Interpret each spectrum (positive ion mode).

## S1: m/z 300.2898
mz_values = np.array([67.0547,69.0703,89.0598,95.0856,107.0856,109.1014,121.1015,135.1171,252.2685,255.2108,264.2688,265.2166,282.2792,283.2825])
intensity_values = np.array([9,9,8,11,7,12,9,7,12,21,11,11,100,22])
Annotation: C18H38NO2+; most likely C18H37NO2 as [M+H]+. No structure assigned. Estimated probability 1.00. Eluted at 289 s.
Peak formulas, by exact mass: m/z 67.0547 C5H7+; m/z 69.0703 C5H9+; m/z 95.0856 C7H11+; m/z 107.0856 C8H11+; m/z 109.1014 C8H13+; m/z 121.1015 C9H13+; m/z 135.1171 C10H15+; m/z 252.2685 C17H34N+ loss of CH4O2; m/z 264.2688 C18H34N+ loss of 2 H2O; m/z 282.2792 C18H36NO+ loss of H2O

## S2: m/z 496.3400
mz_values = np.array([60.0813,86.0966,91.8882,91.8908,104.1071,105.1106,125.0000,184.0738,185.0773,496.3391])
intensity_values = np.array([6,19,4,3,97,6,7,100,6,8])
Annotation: Lipid: LPC 16:0 (C24H50NO7P, [M+H]+). Eluted at 321 s.
Peak formulas, by exact mass: m/z 60.0813 C3H10N+; m/z 86.0966 C5H12N+; m/z 104.1071 C5H14NO+; m/z 125.0000 C2H6O4P+; m/z 184.0738 C5H15NO4P+; m/z 496.3391 precursor

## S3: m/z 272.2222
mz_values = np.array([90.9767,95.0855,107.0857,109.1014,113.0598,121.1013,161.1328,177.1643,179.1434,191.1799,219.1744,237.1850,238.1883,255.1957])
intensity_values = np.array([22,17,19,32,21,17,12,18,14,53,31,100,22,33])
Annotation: The ion is C15H30NO3+. Estimated probability 1.00. Eluted at 273 s.
Peak formulas, by exact mass: m/z 95.0855 C7H11+; m/z 107.0857 C8H11+; m/z 109.1014 C8H13+; m/z 113.0598 C6H9O2+; m/z 121.1013 C9H13+; m/z 161.1328 C12H17+; m/z 177.1643 C13H21+ loss of C2H9NO3; m/z 179.1434 C12H19O+ loss of C3H11NO2; m/z 191.1799 C14H23+ loss of CH7NO3; m/z 219.1744 C15H23O+ loss of 2 H2O + NH3; m/z 237.1850 C15H25O2+ loss of H2O + NH3; m/z 255.1957 C15H27O3+ loss of NH3

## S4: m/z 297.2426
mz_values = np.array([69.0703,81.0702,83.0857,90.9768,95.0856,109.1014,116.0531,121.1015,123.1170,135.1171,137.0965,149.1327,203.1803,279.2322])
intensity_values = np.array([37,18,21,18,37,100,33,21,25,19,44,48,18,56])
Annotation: The ion is C18H33O3+. Estimated probability 1.00. Eluted at 319 s.
Peak formulas, by exact mass: m/z 69.0703 C5H9+; m/z 81.0702 C6H9+; m/z 83.0857 C6H11+; m/z 95.0856 C7H11+; m/z 109.1014 C8H13+; m/z 121.1015 C9H13+; m/z 123.1170 C9H15+; m/z 135.1171 C10H15+; m/z 137.0965 C9H13O+; m/z 149.1327 C11H17+; m/z 203.1803 C15H23+ loss of C3H10O3; m/z 279.2322 C18H31O2+ loss of H2O

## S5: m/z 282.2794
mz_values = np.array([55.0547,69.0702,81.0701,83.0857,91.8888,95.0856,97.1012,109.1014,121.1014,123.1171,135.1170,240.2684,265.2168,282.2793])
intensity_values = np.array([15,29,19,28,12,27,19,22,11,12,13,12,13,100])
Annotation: The ion is C18H36NO+. Estimated probability 1.00. Eluted at 287 s.
Peak formulas, by exact mass: m/z 55.0547 C4H7+; m/z 69.0702 C5H9+; m/z 81.0701 C6H9+; m/z 83.0857 C6H11+; m/z 95.0856 C7H11+; m/z 97.1012 C7H13+; m/z 109.1014 C8H13+; m/z 121.1014 C9H13+; m/z 123.1171 C9H15+; m/z 135.1170 C10H15+; m/z 240.2684 C16H34N+ loss of C2H2O; m/z 282.2793 precursor

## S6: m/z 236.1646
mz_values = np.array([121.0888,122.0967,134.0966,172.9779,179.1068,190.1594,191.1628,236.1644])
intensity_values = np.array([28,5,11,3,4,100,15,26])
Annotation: C14H22NO2+; most likely C14H21NO2 as [M+H]+. No structure assigned. Estimated probability 0.97. Eluted at 288 s.
Ranked candidates for C14H21NO2 [M+H]+: 11% 2-(2,6-dimethylanilino)-4-methylpentanoic acid, Cc1cccc(C)c1NC(CC(C)C)C(=O)O; 6% 2-(3,5-dimethylanilino)-4-methylpentanoic acid, Cc1cc(C)cc(NC(CC(C)C)C(=O)O)c1; 83% other
Peak formulas, by exact mass: m/z 121.0888 C8H11N+•; m/z 122.0967 C8H12N+; m/z 134.0966 C9H12N+; m/z 190.1594 C13H20N+ loss of CH2O2; m/z 236.1644 precursor

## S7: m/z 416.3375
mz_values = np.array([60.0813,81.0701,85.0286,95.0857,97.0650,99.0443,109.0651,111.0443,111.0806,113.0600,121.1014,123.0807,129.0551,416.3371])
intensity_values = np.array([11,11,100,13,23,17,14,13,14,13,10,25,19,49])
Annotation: Lipid: CAR 16:0;O (C23H45NO5, [M+H]+). Eluted at 254 s.
Peak formulas, by exact mass: m/z 60.0813 C3H10N+; m/z 81.0701 C6H9+; m/z 85.0286 C4H5O2+; m/z 95.0857 C7H11+; m/z 97.0650 C6H9O+; m/z 99.0443 C5H7O2+; m/z 109.0651 C7H9O+; m/z 111.0443 C6H7O2+; m/z 111.0806 C7H11O+; m/z 113.0600 C6H9O2+; m/z 121.1014 C9H13+; m/z 123.0807 C8H11O+; m/z 129.0551 C6H9O3+; m/z 416.3371 precursor

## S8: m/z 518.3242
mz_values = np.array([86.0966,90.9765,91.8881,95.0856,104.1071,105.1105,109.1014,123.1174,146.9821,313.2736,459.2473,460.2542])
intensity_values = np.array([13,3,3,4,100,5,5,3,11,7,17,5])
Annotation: Level 3: C24H50NO7P | [M+Na]+ | LPC 16:0 or isomer. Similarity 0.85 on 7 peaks. Eluted at 314 s.
Peak formulas, by exact mass: m/z 86.0966 C5H12N+; m/z 95.0856 C7H11+; m/z 104.1071 C5H14NO+; m/z 146.9821 C2H5NaO4P+; m/z 313.2736 C19H37O3+; m/z 459.2473 C21H41NaO7P+ loss of C3H9N

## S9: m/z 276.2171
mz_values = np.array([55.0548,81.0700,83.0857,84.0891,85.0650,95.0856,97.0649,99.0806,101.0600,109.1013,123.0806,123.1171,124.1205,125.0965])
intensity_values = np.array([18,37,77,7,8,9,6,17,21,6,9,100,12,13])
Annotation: C14H30NO4+; most likely C14H26O4 as [M+NH4]+. No structure assigned. Estimated probability 0.95. Eluted at 245 s.
Peak formulas, by exact mass: m/z 55.0548 C4H7+; m/z 81.0700 C6H9+; m/z 83.0857 C6H11+; m/z 85.0650 C5H9O+; m/z 95.0856 C7H11+; m/z 97.0649 C6H9O+; m/z 99.0806 C6H11O+; m/z 101.0600 C5H9O2+; m/z 109.1013 C8H13+; m/z 123.0806 C8H11O+; m/z 123.1171 C9H15+; m/z 125.0965 C8H13O+

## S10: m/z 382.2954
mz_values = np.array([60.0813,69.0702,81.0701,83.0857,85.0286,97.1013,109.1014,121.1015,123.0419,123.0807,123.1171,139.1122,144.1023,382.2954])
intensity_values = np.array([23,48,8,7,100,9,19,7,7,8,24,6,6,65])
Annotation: The ion is C22H40NO4+. Estimated probability 1.00. Eluted at 269 s.
Peak formulas, by exact mass: m/z 60.0813 C3H10N+; m/z 69.0702 C5H9+; m/z 81.0701 C6H9+; m/z 83.0857 C6H11+; m/z 85.0286 C4H5O2+; m/z 97.1013 C7H13+; m/z 109.1014 C8H13+; m/z 121.1015 C9H13+; m/z 123.0807 C8H11O+; m/z 123.1171 C9H15+; m/z 139.1122 C9H15O+; m/z 144.1023 C7H14NO2+; m/z 382.2954 precursor

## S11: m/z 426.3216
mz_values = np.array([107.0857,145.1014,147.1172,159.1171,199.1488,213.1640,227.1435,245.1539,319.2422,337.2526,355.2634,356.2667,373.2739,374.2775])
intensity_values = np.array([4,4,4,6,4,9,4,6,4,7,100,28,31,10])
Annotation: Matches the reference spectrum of cholic acid. Formula C24H40O5, ion [M+NH4]+, structure CC(CCC(=O)O)C1CCC2C3C(O)CC4CC(O)CCC4(C)C3CC(O)C12C. Eluted at 257 s.
Peak formulas, by exact mass: m/z 107.0857 C8H11+; m/z 145.1014 C11H13+; m/z 147.1172 C11H15+; m/z 159.1171 C12H15+; m/z 199.1488 C15H19+; m/z 213.1640 C16H21+; m/z 227.1435 C16H19O+; m/z 337.2526 C24H33O+ loss of H11NO4; m/z 355.2634 C24H35O2+ loss of H9NO3; m/z 373.2739 C24H37O3+ loss of 2 H2O + NH3

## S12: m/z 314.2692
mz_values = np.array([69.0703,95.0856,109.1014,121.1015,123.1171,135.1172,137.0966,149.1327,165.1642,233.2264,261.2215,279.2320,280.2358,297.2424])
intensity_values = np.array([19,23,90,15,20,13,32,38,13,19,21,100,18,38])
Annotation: The ion is C18H36NO3+. Estimated probability 1.00. Eluted at 321 s.
Peak formulas, by exact mass: m/z 69.0703 C5H9+; m/z 95.0856 C7H11+; m/z 109.1014 C8H13+; m/z 121.1015 C9H13+; m/z 123.1171 C9H15+; m/z 135.1172 C10H15+; m/z 137.0966 C9H13O+; m/z 149.1327 C11H17+; m/z 165.1642 C12H21+; m/z 233.2264 C17H29+ loss of CH7NO3; m/z 261.2215 C18H29O+ loss of 2 H2O + NH3; m/z 279.2320 C18H31O2+ loss of H2O + NH3; m/z 297.2424 C18H33O3+ loss of NH3

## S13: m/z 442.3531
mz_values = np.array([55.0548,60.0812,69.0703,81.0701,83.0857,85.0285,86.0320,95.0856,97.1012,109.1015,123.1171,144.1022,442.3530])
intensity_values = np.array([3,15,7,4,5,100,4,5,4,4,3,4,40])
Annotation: acylcarnitine; CAR 18:1;O; C25H47NO5; [M+H]+. Eluted at 265 s.
Peak formulas, by exact mass: m/z 60.0812 C3H10N+; m/z 69.0703 C5H9+; m/z 81.0701 C6H9+; m/z 83.0857 C6H11+; m/z 85.0285 C4H5O2+; m/z 95.0856 C7H11+; m/z 97.1012 C7H13+; m/z 109.1015 C8H13+; m/z 442.3530 precursor

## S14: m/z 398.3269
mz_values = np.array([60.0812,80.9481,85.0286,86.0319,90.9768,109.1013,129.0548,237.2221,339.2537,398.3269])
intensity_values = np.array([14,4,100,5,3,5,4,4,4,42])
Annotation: Level 3: CAR 16:1 | C23H43NO4 | [M+H]+. Eluted at 302 s.
Peak formulas, by exact mass: m/z 60.0812 C3H10N+; m/z 85.0286 C4H5O2+; m/z 109.1013 C8H13+; m/z 398.3269 precursor

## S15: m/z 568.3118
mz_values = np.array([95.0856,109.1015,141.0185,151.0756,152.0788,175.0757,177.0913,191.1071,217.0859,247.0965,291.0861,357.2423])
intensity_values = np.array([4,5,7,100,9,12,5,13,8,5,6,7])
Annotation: C29H46NO10+; most likely C29H42O10 as [M+NH4]+. No structure assigned. Estimated probability 0.98. Eluted at 273 s.
Peak formulas, by exact mass: m/z 109.1015 C8H13+; m/z 141.0185 C6H5O4+; m/z 151.0756 C9H11O2+; m/z 175.0757 C11H11O2+; m/z 177.0913 C11H13O2+; m/z 191.1071 C12H15O2+; m/z 217.0859 C13H13O3+; m/z 247.0965 C14H15O4+; m/z 291.0861 C15H15O6+; m/z 357.2423 C23H33O3+

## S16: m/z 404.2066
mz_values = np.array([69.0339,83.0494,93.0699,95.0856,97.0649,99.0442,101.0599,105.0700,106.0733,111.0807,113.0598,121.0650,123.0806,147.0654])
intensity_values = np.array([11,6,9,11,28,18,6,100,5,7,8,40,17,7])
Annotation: C22H30NO6+; most likely C22H26O6 as [M+NH4]+. No structure assigned. Estimated probability 0.93. Eluted at 266 s.
Ranked candidates for C22H26O6 [M+NH4]+: 23% Cc1ccc(C2OC3COC(c4ccc(C)cc4)OC3C(C(O)CO)O2)cc1; 5% Cc1ccc(C2OCC(C(O)C(O)C3COC(c4ccc(C)cc4)O3)O2)cc1; 3% Cc1ccccc1C1(C)OC2COC(c3ccccc3)OC2C(C(O)CO)O1; 3% Cc1cccc(C2OC3COC(c4cccc(C)c4)OC3C(C(O)CO)O2)c1; 66% other
Peak formulas, by exact mass: m/z 69.0339 C4H5O+; m/z 83.0494 C5H7O+; m/z 93.0699 C7H9+; m/z 95.0856 C7H11+; m/z 97.0649 C6H9O+; m/z 99.0442 C5H7O2+; m/z 101.0599 C5H9O2+; m/z 105.0700 C8H9+; m/z 111.0807 C7H11O+; m/z 113.0598 C6H9O2+; m/z 121.0650 C8H9O+; m/z 123.0806 C8H11O+; m/z 147.0654 C6H11O4+

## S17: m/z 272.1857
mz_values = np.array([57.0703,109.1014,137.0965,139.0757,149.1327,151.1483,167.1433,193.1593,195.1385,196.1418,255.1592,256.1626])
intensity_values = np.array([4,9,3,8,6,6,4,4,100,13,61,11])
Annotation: The ion is C14H26NO4+. Estimated probability 1.00. Eluted at 254 s.
Peak formulas, by exact mass: m/z 109.1014 C8H13+; m/z 139.0757 C8H11O2+; m/z 149.1327 C11H17+; m/z 151.1483 C11H19+; m/z 167.1433 C11H19O+; m/z 195.1385 C12H19O2+ loss of C2H7NO2; m/z 255.1592 C14H23O4+ loss of NH3

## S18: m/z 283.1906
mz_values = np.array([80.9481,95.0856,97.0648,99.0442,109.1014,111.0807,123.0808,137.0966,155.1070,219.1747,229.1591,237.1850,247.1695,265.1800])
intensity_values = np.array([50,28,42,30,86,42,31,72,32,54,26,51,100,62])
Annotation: The ion is C16H27O4+. Estimated probability 0.96. Eluted at 257 s.
Peak formulas, by exact mass: m/z 95.0856 C7H11+; m/z 97.0648 C6H9O+; m/z 99.0442 C5H7O2+; m/z 109.1014 C8H13+; m/z 111.0807 C7H11O+; m/z 123.0808 C8H11O+; m/z 137.0966 C9H13O+; m/z 155.1070 C9H15O2+; m/z 219.1747 C15H23O+ loss of CH2O2 + H2O; m/z 229.1591 C16H21O+ loss of 3 H2O; m/z 237.1850 C15H25O2+ loss of CH2O2; m/z 247.1695 C16H23O2+ loss of 2 H2O; m/z 265.1800 C16H25O3+ loss of H2O

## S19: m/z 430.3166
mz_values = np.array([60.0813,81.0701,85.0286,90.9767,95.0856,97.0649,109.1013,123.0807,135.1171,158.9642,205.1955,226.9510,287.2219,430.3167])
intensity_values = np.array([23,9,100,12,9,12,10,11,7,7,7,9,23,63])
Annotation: [M+H]+ of CAR 16:1;O2, C23H43NO6 (rule-based lipid annotation). Only the carbons, unsaturation and extra oxygens of the chain are known. Eluted at 250 s.
Peak formulas, by exact mass: m/z 60.0813 C3H10N+; m/z 81.0701 C6H9+; m/z 85.0286 C4H5O2+; m/z 95.0856 C7H11+; m/z 97.0649 C6H9O+; m/z 109.1013 C8H13+; m/z 123.0807 C8H11O+; m/z 135.1171 C10H15+; m/z 205.1955 C15H25+; m/z 287.2219 C16H31O4+; m/z 430.3167 precursor

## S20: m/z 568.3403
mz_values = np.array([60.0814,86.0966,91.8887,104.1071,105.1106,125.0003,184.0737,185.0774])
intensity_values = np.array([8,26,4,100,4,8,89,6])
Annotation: Fragments are those of a lysophosphatidylcholine. Mass fits LPC 22:6, C30H50NO7P, as [M+H]+. The chain is known only by its carbons and double bonds. Eluted at 306 s.
Peak formulas, by exact mass: m/z 60.0814 C3H10N+; m/z 86.0966 C5H12N+; m/z 104.1071 C5H14NO+; m/z 125.0003 C2H6O4P+; m/z 184.0737 C5H15NO4P+

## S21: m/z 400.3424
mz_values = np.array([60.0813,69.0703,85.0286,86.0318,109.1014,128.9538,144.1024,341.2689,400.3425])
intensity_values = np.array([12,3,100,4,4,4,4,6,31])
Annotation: The ion is C23H46NO4+. Estimated probability 1.00. Eluted at 318 s.
Peak formulas, by exact mass: m/z 60.0813 C3H10N+; m/z 85.0286 C4H5O2+; m/z 109.1014 C8H13+; m/z 341.2689 C20H37O4+ loss of C3H9N; m/z 400.3425 precursor

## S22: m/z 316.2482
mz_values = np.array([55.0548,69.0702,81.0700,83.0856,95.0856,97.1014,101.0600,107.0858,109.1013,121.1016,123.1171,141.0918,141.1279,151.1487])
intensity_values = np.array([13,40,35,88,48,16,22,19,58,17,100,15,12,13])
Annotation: C17H34NO4+; most likely C17H30O4 as [M+NH4]+. No structure assigned. Estimated probability 0.96. Eluted at 293 s.
Peak formulas, by exact mass: m/z 55.0548 C4H7+; m/z 69.0702 C5H9+; m/z 81.0700 C6H9+; m/z 83.0856 C6H11+; m/z 95.0856 C7H11+; m/z 97.1014 C7H13+; m/z 101.0600 C5H9O2+; m/z 107.0858 C8H11+; m/z 109.1013 C8H13+; m/z 121.1016 C9H13+; m/z 123.1171 C9H15+; m/z 141.0918 C8H13O2+; m/z 141.1279 C9H17O+; m/z 151.1487 C11H19+

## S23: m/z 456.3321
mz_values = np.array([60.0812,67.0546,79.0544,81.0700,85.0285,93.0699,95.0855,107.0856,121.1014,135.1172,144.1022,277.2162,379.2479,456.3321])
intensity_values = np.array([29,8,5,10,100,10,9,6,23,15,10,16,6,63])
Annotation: [M+H]+ of CAR 18:2;O2, C25H45NO6 (rule-based lipid annotation). The places of the oxygens and of any double bond are not determined. Eluted at 261 s.
Peak formulas, by exact mass: m/z 60.0812 C3H10N+; m/z 67.0546 C5H7+; m/z 79.0544 C6H7+; m/z 81.0700 C6H9+; m/z 85.0285 C4H5O2+; m/z 93.0699 C7H9+; m/z 95.0855 C7H11+; m/z 107.0856 C8H11+; m/z 121.1014 C9H13+; m/z 135.1172 C10H15+; m/z 144.1022 C7H14NO2+; m/z 277.2162 C18H29O2+; m/z 379.2479 C22H35O5+ loss of C3H11NO; m/z 456.3321 precursor

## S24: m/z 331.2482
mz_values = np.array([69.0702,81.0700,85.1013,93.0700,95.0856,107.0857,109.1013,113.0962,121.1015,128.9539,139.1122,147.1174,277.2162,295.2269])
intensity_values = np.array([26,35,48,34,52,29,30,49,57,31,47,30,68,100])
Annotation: C18H35O5+; most likely C18H34O5 as [M+H]+. No structure assigned. Estimated probability 0.95. Eluted at 265 s.
Peak formulas, by exact mass: m/z 69.0702 C5H9+; m/z 81.0700 C6H9+; m/z 85.1013 C6H13+; m/z 93.0700 C7H9+; m/z 95.0856 C7H11+; m/z 107.0857 C8H11+; m/z 109.1013 C8H13+; m/z 113.0962 C7H13O+; m/z 121.1015 C9H13+; m/z 139.1122 C9H15O+; m/z 147.1174 C11H15+; m/z 277.2162 C18H29O2+ loss of 3 H2O; m/z 295.2269 C18H31O3+ loss of 2 H2O

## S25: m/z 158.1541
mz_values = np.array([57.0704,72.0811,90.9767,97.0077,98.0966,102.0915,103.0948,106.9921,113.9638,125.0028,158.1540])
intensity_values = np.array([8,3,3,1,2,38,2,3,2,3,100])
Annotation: The ion is C9H20NO+. Estimated probability 1.00. Eluted at 245 s.
Peak formulas, by exact mass: m/z 57.0704 C4H9+; m/z 72.0811 C4H10N+ loss of C5H10O; m/z 98.0966 C6H12N+ loss of C3H8O; m/z 102.0915 C5H12NO+ loss of C4H8; m/z 158.1540 precursor

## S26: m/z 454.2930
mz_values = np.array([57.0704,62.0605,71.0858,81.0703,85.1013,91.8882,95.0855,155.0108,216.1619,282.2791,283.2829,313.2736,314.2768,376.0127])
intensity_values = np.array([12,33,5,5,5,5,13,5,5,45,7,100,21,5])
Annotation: Level 3: LPE 16:0 | C21H44NO7P | [M+H]+. Eluted at 313 s.
Peak formulas, by exact mass: m/z 57.0704 C4H9+; m/z 62.0605 C2H8NO+; m/z 71.0858 C5H11+; m/z 81.0703 C6H9+; m/z 85.1013 C6H13+; m/z 95.0855 C7H11+; m/z 155.0108 C3H8O5P+; m/z 282.2791 C18H36NO+; m/z 313.2736 C19H37O3+

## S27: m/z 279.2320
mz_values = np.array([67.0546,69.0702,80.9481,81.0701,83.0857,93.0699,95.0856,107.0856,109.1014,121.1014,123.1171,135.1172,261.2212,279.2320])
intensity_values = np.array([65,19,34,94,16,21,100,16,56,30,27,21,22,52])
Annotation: The ion is C18H31O2+. Likely class: Fatty Acyls. Estimated probability 1.00. Eluted at 275 s.
Peak formulas, by exact mass: m/z 67.0546 C5H7+; m/z 69.0702 C5H9+; m/z 81.0701 C6H9+; m/z 83.0857 C6H11+; m/z 93.0699 C7H9+; m/z 95.0856 C7H11+; m/z 107.0856 C8H11+; m/z 109.1014 C8H13+; m/z 121.1014 C9H13+; m/z 123.1171 C9H15+; m/z 135.1172 C10H15+; m/z 261.2212 C18H29O+ loss of H2O; m/z 279.2320 precursor

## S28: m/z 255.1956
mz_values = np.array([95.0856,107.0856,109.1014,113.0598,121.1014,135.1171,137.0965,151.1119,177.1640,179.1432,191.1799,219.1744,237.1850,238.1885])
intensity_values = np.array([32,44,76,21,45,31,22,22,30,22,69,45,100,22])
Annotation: The ion is C15H27O3+. Estimated probability 1.00. Eluted at 273 s.
Peak formulas, by exact mass: m/z 95.0856 C7H11+; m/z 107.0856 C8H11+; m/z 109.1014 C8H13+; m/z 113.0598 C6H9O2+; m/z 121.1014 C9H13+; m/z 135.1171 C10H15+; m/z 137.0965 C9H13O+; m/z 151.1119 C10H15O+; m/z 177.1640 C13H21+ loss of C2H6O3; m/z 179.1432 C12H19O+ loss of C3H8O2; m/z 191.1799 C14H23+ loss of CH2O2 + H2O; m/z 219.1744 C15H23O+ loss of 2 H2O; m/z 237.1850 C15H25O2+ loss of H2O

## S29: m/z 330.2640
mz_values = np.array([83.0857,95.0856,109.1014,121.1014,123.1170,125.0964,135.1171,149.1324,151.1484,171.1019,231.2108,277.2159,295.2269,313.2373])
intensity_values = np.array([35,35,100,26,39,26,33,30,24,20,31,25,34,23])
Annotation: The ion is C18H36NO4+. Estimated probability 1.00. Eluted at 285 s.
Peak formulas, by exact mass: m/z 83.0857 C6H11+; m/z 95.0856 C7H11+; m/z 109.1014 C8H13+; m/z 121.1014 C9H13+; m/z 123.1170 C9H15+; m/z 125.0964 C8H13O+; m/z 135.1171 C10H15+; m/z 149.1324 C11H17+; m/z 151.1484 C11H19+; m/z 171.1019 C9H15O3+; m/z 231.2108 C17H27+ loss of CH9NO4; m/z 277.2159 C18H29O2+ loss of 2 H2O + NH3; m/z 295.2269 C18H31O3+ loss of H2O + NH3; m/z 313.2373 C18H33O4+ loss of NH3

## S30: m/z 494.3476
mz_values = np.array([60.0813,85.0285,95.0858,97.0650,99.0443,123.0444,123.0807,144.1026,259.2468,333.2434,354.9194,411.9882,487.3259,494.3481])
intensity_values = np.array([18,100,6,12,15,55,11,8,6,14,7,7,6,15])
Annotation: Fragments are those of a acylcarnitine. Mass fits CAR 21:4;O2, C28H47NO6, as [M+H]+. Only the carbons, unsaturation and extra oxygens of the chain are known. Eluted at 267 s.
Peak formulas, by exact mass: m/z 60.0813 C3H10N+; m/z 85.0285 C4H5O2+; m/z 95.0858 C7H11+; m/z 97.0650 C6H9O+; m/z 99.0443 C5H7O2+; m/z 123.0444 C7H7O2+; m/z 123.0807 C8H11O+; m/z 144.1026 C7H14NO2+; m/z 333.2434 C21H33O3+; m/z 494.3481 precursor

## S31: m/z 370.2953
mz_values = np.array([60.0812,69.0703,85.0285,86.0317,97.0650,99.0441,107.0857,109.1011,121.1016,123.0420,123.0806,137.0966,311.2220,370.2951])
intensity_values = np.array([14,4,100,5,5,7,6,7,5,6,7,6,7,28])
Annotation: Fragments are those of a acylcarnitine. Mass fits CAR 14:1, C21H39NO4, as [M+H]+. The chain is known only by its carbons and double bonds. Eluted at 278 s.
Peak formulas, by exact mass: m/z 60.0812 C3H10N+; m/z 69.0703 C5H9+; m/z 85.0285 C4H5O2+; m/z 97.0650 C6H9O+; m/z 99.0441 C5H7O2+; m/z 107.0857 C8H11+; m/z 109.1011 C8H13+; m/z 121.1016 C9H13+; m/z 123.0806 C8H11O+; m/z 137.0966 C9H13O+; m/z 311.2220 C18H31O4+ loss of C3H9N; m/z 370.2951 precursor

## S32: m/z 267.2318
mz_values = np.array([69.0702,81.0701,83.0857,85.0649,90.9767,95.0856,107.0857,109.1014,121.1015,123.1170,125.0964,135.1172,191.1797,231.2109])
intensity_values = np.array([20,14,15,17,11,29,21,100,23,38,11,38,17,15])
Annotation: The ion is C17H31O2+. Estimated probability 1.00. Eluted at 283 s.
Peak formulas, by exact mass: m/z 69.0702 C5H9+; m/z 81.0701 C6H9+; m/z 83.0857 C6H11+; m/z 85.0649 C5H9O+; m/z 95.0856 C7H11+; m/z 107.0857 C8H11+; m/z 109.1014 C8H13+; m/z 121.1015 C9H13+; m/z 123.1170 C9H15+; m/z 125.0964 C8H13O+; m/z 135.1172 C10H15+; m/z 191.1797 C14H23+ loss of C3H8O2; m/z 231.2109 C17H27+ loss of 2 H2O

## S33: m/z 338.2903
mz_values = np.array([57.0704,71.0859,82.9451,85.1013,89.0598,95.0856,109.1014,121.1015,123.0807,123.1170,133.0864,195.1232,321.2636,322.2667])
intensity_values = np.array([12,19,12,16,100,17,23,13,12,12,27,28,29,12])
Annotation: C17H40NO5+; most likely C17H36O5 as [M+NH4]+. No structure assigned. Estimated probability 0.95. Eluted at 304 s.
Ranked candidates for C17H36O5 [M+NH4]+: 29% 2-[2-[2-(2-nonoxyethoxy)ethoxy]ethoxy]ethanol, CCCCCCCCCOCCOCCOCCOCCO; 18% 2-[2-[2-[2-(7-methyloctoxy)ethoxy]ethoxy]ethoxy]ethanol, CC(C)CCCCCCOCCOCCOCCOCCO; 9% 2-[2-[2-[2-(6-methyloctoxy)ethoxy]ethoxy]ethoxy]ethanol, CCC(C)CCCCCOCCOCCOCCOCCO; 44% other
Peak formulas, by exact mass: m/z 57.0704 C4H9+; m/z 71.0859 C5H11+; m/z 85.1013 C6H13+; m/z 95.0856 C7H11+; m/z 109.1014 C8H13+; m/z 121.1015 C9H13+; m/z 123.0807 C8H11O+; m/z 123.1170 C9H15+; m/z 195.1232 C8H19O5+; m/z 321.2636 C17H37O5+ loss of NH3

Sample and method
Species: Mus musculus
Instrument: Q Exactive
Sample metadata: material: feces; treatment: mono-colonized with Closhidium histolytica
Data set: Mono-Colonized GF Reporter Mice
